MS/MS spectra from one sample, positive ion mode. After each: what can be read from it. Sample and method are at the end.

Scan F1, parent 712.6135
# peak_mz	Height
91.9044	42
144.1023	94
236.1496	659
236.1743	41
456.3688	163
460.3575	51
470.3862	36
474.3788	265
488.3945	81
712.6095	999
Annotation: Main product ions: 474.3788 C26H52NO6+, 236.1496 C10H22NO5+. Ion formula probably C42H82NO7+. Retention 436 s.

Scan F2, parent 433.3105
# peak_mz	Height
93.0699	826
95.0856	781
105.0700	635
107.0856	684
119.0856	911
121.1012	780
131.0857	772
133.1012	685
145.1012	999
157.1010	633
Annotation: Fragment formulas: 145.1012 C11H13+, 131.0857 C10H11+, 121.1012 C9H13+, 119.0856 C9H11+, 95.0856 C7H11+, 93.0699 C7H9+. Composition C30H41O2+; not identified further. (p = 0.99). Retention 439 s.

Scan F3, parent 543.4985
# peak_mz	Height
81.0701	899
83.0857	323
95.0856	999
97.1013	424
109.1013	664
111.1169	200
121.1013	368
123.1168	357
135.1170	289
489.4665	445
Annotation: Main product ions: 95.0856 C7H11+, 81.0701 C6H9+. Likely formula C33H66O5 ([M+H]+, ion C33H67O5+). (p = 0.98). Retention 439 s.
Possible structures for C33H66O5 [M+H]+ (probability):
  2-[2,2,3,3-tetrakis(2-hydroxyethyl)cyclotricosyl]ethanol, OCCC1CCCCCCCCCCCCCCCCCCCCC(CCO)(CCO)C1(CCO)CCO 10%
  cyclotritriacontane-1,1,2,2,3-pentol, OC1CCCCCCCCCCCCCCCCCCCCCCCCCCCCCCC(O)(O)C1(O)O 10%
  [2,2,3,3-tetrakis(hydroxymethyl)cyclooctacosyl]methanol, OCC1CCCCCCCCCCCCCCCCCCCCCCCCCC(CO)(CO)C1(CO)CO 7%
  not listed 73%

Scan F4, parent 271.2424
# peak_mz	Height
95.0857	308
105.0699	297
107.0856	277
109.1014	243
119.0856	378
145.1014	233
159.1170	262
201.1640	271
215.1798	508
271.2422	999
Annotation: Peaks explained: 215.1798 C16H23+, 119.0856 C9H11+. Composition C20H31+; not identified further. (p = 1.00). Retention 441 s.

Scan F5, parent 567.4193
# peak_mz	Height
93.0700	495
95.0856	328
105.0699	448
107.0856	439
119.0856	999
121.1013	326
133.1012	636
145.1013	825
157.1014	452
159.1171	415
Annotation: Fragment formulas: 145.1013 C11H13+, 119.0856 C9H11+. Composition C40H55O2+; not identified further. (p = 1.00). Retention 449 s.

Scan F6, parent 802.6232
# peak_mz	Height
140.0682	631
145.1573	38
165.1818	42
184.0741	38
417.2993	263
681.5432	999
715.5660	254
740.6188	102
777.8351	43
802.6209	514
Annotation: No annotation. Retention 451 s.

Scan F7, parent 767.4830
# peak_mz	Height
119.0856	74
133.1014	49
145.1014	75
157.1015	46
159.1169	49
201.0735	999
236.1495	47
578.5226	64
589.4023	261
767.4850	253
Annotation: Likely formula C47H68O7 ([M+Na]+, ion C47H68NaO7+). (p = 0.92). Retention 454 s.

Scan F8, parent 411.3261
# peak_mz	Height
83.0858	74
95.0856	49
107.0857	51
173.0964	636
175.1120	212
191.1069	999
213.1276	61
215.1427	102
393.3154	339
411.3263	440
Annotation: Peaks explained: 393.3154 C28H41O+, 215.1427 C15H19O+, 191.1069 C12H15O2+, 175.1120 C12H15O+, 173.0964 C12H13O+, 83.0858 C6H11+. Composition C28H43O2+; not identified further. Class: Steroids and steroid derivatives. (p = 1.00). Retention 460 s.

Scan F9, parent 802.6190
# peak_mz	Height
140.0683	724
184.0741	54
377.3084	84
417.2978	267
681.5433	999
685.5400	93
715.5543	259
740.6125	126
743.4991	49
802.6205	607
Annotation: No annotation. Retention 466 s.

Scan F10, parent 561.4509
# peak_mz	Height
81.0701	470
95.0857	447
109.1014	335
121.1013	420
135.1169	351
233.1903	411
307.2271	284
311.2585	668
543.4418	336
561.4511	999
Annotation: Composition C35H61O5+; not identified further. Class: Glycerolipids. (p = 0.99). Retention 468 s.

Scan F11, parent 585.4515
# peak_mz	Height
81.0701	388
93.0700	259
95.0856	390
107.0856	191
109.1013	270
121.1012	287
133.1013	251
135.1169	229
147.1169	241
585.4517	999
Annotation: Assigned ions: 133.1013 C10H13+, 121.1012 C9H13+, 109.1013 C8H13+, 95.0856 C7H11+, 93.0700 C7H9+, 81.0701 C6H9+. Composition C37H61O5+; not identified further. (p = 0.96). Retention 471 s.

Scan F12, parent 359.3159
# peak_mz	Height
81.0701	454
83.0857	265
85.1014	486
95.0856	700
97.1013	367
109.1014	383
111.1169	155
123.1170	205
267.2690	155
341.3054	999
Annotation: Losses: H2O (water) to 341.3054. C21H42O4, [M+H]+: MG 18:0 or an isomer (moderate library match). Retention 474 s.

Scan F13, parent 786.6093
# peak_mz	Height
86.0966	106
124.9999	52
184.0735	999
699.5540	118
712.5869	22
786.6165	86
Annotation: Unassigned. Retention 477 s.

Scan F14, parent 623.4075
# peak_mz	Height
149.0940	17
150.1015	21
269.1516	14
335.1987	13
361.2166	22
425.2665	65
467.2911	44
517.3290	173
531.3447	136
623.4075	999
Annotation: Assigned ions: 531.3447 C33H48NaO4+, 517.3290 C32H46NaO4+. Likely formula C40H56O4 ([M+Na]+, ion C40H56NaO4+). Class: Prenol lipids. (p = 0.92). Retention 480 s.
Possible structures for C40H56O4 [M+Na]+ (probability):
  violaxanthin, CC(C=CC=C(C)C=CC12OC1(C)CC(O)CC2(C)C)=CC=CC=C(C)C=CC=C(C)C=CC12OC1(C)CC(O)CC2(C)C 6%
  capsorubin, CC(C=CC=C(C)C=CC(=O)C1(C)CC(O)CC1(C)C)=CC=CC=C(C)C=CC=C(C)C=CC(=O)C1(C)CC(O)CC1(C)C 5%
  9'-cis-neoxanthin, CC(C=C=C1C(C)(C)CC(O)CC1(C)O)=CC=CC(C)=CC=CC=C(C)C=CC=C(C)C=CC12OC1(C)CC(O)CC2(C)C 4%
  not listed 85%

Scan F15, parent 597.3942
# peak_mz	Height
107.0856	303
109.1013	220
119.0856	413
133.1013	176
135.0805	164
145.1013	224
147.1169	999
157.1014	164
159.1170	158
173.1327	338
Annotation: Peaks explained: 173.1327 C13H17+, 147.1169 C11H15+, 145.1013 C11H13+, 119.0856 C9H11+, 109.1013 C8H13+, 107.0856 C8H11+. Composition C40H53O4+; not identified further. Class: Prenol lipids. (p = 1.00). Retention 489 s.

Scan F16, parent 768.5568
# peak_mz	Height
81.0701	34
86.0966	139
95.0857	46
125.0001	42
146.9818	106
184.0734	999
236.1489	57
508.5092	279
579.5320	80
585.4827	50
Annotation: Fragment formulas: 508.5092 C33H66NO2+, 236.1489 C10H22NO5+, 184.0734 C5H15NO4P+, 86.0966 C5H12N+. Ion formula probably C43H79NO8P+. Retention 493 s.

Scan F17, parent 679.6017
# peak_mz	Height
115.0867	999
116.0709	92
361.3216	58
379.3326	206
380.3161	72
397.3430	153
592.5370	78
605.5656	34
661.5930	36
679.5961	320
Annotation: Peaks explained: 397.3430 C23H45N2O3+, 380.3161 C23H42NO3+, 379.3326 C23H43N2O2+, 361.3216 C23H41N2O+, 116.0709 C5H10NO2+, 115.0867 C5H11N2O+. Likely formula C41H78N2O5 ([M+H]+, ion C41H79N2O5+). (p = 0.96). Retention 497 s.
Possible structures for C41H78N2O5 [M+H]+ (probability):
  CCCCCCCCC=CCCCCCCCC(=O)OC(CCCCCCCCCCCCCCC)CC(=O)NC(CCCN)C(=O)O (in silico) 10%
  CCCCCCCCC=CCCCCCCCC(=O)OC(CCCCCCCCC)CCCCCCCC(=O)NC(CCCN)C(=O)O 10%
  not listed 80%

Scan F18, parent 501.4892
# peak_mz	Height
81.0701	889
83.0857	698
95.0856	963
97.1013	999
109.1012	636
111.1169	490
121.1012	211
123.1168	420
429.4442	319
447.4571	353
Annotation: Fragment formulas: 97.1013 C7H13+, 95.0856 C7H11+. Composition C31H65O4+; not identified further. Class: Fatty Acyls. (p = 0.99). Retention 501 s.

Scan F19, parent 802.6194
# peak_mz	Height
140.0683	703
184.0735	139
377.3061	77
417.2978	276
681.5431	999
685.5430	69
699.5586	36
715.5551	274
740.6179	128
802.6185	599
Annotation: Unknown. Retention 504 s.

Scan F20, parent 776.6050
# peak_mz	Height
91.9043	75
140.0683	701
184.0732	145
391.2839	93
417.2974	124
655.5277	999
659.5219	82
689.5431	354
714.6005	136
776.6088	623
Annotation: No annotation. Retention 505 s.

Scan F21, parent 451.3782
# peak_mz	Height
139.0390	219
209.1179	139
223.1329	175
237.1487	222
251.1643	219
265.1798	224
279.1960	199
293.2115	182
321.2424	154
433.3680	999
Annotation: Main product ions: 433.3680 C28H49O3+, 265.1798 C16H25O3+. Composition C28H51O4+; not identified further. (p = 0.98). Retention 512 s.

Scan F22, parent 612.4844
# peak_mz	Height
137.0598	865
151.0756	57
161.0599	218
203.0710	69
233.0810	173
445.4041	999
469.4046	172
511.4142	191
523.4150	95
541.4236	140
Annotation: Assigned ions: 445.4041 C30H53O2+, 137.0598 C8H9O2+. Likely formula C35H62O7 ([M+NH4]+, ion C35H66NO7+). (p = 0.95). Retention 515 s.

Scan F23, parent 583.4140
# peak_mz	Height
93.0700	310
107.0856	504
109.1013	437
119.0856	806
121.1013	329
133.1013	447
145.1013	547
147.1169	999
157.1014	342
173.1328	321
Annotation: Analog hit: Astaxanthin | CC(C=CC=C(C)C=CC1C(C)C(=O)C(=O)CC1(C)C)=CC=CC=C(C)C=CC=C(C)C=CC1C(C)C(=O)C(=O)CC1(C)C | [M+H]+ | delta -13.9793 | +H2 -O. So [M+H]+ of C40H54O3. Probably a carbonyl reduced to CH2; the site is not known. The formula is firmer than the structure. Retention 516 s.

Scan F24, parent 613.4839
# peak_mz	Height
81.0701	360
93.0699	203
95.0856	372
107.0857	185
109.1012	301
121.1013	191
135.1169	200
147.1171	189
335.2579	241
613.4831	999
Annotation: Composition C39H65O5+; not identified further. Class: Glycerolipids. (p = 1.00). Retention 520 s.

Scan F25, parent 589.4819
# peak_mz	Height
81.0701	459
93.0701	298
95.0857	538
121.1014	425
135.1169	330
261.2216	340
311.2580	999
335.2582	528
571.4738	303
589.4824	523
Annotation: Likely formula C37H64O5 ([M+H]+, ion C37H65O5+). (p = 0.94). Retention 525 s.

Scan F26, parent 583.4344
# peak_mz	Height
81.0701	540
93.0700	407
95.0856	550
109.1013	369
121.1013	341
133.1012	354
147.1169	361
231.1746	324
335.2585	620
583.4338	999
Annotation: Fragment formulas: 335.2585 C21H35O3+, 95.0856 C7H11+, 81.0701 C6H9+. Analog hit: DG 36:6 | [M+H]+ | delta -30.0470 | -C2H6. Likely C37H58O5, observed as [M+H]+. Treat the relationship as a lead only. Retention 526 s.

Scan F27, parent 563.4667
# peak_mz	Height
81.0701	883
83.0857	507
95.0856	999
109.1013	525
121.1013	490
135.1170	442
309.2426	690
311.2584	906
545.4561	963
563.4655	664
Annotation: Assigned ions: 545.4561 C35H61O4+, 311.2584 C19H35O3+, 309.2426 C19H33O3+, 109.1013 C8H13+, 95.0856 C7H11+, 81.0701 C6H9+. Ion formula probably C35H63O5+. (p = 0.79). Retention 530 s.

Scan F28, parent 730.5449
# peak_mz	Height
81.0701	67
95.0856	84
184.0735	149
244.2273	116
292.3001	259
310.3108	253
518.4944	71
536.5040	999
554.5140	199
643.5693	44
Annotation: Fragment formulas: 554.5140 C34H68NO4+, 536.5040 C34H66NO3+, 310.3108 C20H40NO+, 292.3001 C20H38N+, 244.2273 C14H30NO2+, 95.0856 C7H11+. Likely formula C40H75NO10 ([M+H]+, ion C40H76NO10+). Class: Sphingolipids. (p = 0.97). Retention 533 s.
Possible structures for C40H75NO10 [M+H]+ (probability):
  CCCCCCC=CCCCCCCCCCC(O)C(COC1OC(C(=O)O)C(O)C(O)C1O)NC(=O)C(O)CCCCCCCCCCCC 45%
  not listed 55%

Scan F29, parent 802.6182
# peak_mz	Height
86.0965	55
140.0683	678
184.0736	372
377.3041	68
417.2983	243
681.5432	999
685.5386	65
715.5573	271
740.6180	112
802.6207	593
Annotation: Unknown. Retention 533 s.

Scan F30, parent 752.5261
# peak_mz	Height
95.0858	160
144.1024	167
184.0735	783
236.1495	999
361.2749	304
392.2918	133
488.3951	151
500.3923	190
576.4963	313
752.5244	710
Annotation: Peaks explained: 236.1495 C10H22NO5+, 184.0735 C5H15NO4P+. Fragments are those of a phosphatidylcholine. Mass fits PC 34:5, C42H74NO8P, as [M+H]+. Sum composition; the individual chains are not resolved. Retention 534 s.

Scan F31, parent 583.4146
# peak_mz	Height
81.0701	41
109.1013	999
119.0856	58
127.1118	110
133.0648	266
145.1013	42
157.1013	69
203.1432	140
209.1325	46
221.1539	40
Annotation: Main product ions: 203.1432 C14H19O+, 133.0648 C9H9O+, 109.1013 C8H13+. Composition C40H55O3+; not identified further. Class: Prenol lipids. (p = 1.00). Retention 541 s.

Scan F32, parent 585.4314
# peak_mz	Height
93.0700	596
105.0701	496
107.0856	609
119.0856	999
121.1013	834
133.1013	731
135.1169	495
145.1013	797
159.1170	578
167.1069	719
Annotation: Fragment formulas: 145.1013 C11H13+, 133.1013 C10H13+, 121.1013 C9H13+, 119.0856 C9H11+, 107.0856 C8H11+, 93.0700 C7H9+. Level 3: C40H56O3 | [M+H]+ | Antheraxanthin or isomer | CC(C=CC=C(C)C=CC1=C(C)CC(O)CC1(C)C)=CC=CC=C(C)C=CC=C(C)C=CC12OC1(C)CC(O)CC2(C)C. Compound class: Lipids and lipid-like molecules / Prenol lipids. Retention 542 s.

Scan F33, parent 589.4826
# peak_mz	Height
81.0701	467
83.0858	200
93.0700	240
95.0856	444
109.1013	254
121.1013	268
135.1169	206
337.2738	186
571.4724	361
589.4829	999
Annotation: Peaks explained: 571.4724 C37H63O4+, 121.1013 C9H13+, 95.0856 C7H11+, 81.0701 C6H9+. Composition C37H65O5+; not identified further. (p = 0.95). Retention 547 s.

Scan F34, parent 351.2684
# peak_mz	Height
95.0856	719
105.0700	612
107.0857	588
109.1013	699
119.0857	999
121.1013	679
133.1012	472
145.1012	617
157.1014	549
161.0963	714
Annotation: Fragments: 161.0963 C11H13O+, 119.0857 C9H11+, 109.1013 C8H13+, 95.0856 C7H11+. Composition C25H35O+; not identified further. (p = 1.00). Retention 547 s.

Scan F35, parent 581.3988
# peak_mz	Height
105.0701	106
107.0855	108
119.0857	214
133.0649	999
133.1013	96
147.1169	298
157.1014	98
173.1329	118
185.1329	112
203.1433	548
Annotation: Fragments: 203.1433 C14H19O+, 147.1169 C11H15+, 133.0649 C9H9O+, 119.0857 C9H11+. Composition C40H53O3+; not identified further. (p = 0.96). Retention 551 s.

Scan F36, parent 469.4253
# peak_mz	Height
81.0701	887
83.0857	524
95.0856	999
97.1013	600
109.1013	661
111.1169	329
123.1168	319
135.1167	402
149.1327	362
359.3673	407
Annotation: Main product ions: 109.1013 C8H13+, 97.1013 C7H13+, 95.0856 C7H11+, 81.0701 C6H9+. Lipid MG 26:1 (C29H56O4, [M+H]+); chains and positions are not fixed. (p = 0.92). Retention 557 s.

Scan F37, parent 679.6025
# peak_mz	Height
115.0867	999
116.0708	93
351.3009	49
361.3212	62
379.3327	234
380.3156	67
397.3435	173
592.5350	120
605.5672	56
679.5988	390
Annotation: Fragments: 379.3327 C23H43N2O2+, 115.0867 C5H11N2O+. Likely formula C41H78N2O5 ([M+H]+, ion C41H79N2O5+). Class: Carboxylic acids and derivatives. (p = 0.96). Retention 558 s.
Possible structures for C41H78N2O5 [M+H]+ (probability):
  CCCCCCCCC=CCCCCCCCC(=O)OC(CCCCCCCCCCCCCCC)CC(=O)NC(CCCN)C(=O)O (in silico) 10%
  CCCCCCCCC=CCCCCCCCC(=O)OC(CCCCCCCCC)CCCCCCCC(=O)NC(CCCN)C(=O)O 10%
  not listed 80%

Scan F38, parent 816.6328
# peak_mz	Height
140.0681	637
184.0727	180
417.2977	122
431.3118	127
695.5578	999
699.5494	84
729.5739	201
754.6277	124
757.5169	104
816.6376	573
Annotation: Not annotated. Retention 561 s.

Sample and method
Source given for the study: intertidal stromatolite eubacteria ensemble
Mass spectrometer: Q Exactive
Preparation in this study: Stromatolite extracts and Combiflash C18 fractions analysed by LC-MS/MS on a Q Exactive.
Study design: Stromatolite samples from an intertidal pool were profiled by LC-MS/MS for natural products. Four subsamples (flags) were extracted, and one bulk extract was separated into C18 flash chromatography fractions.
Sample: setting: intertidal pool; material: stromatolite; flag: 1
Project: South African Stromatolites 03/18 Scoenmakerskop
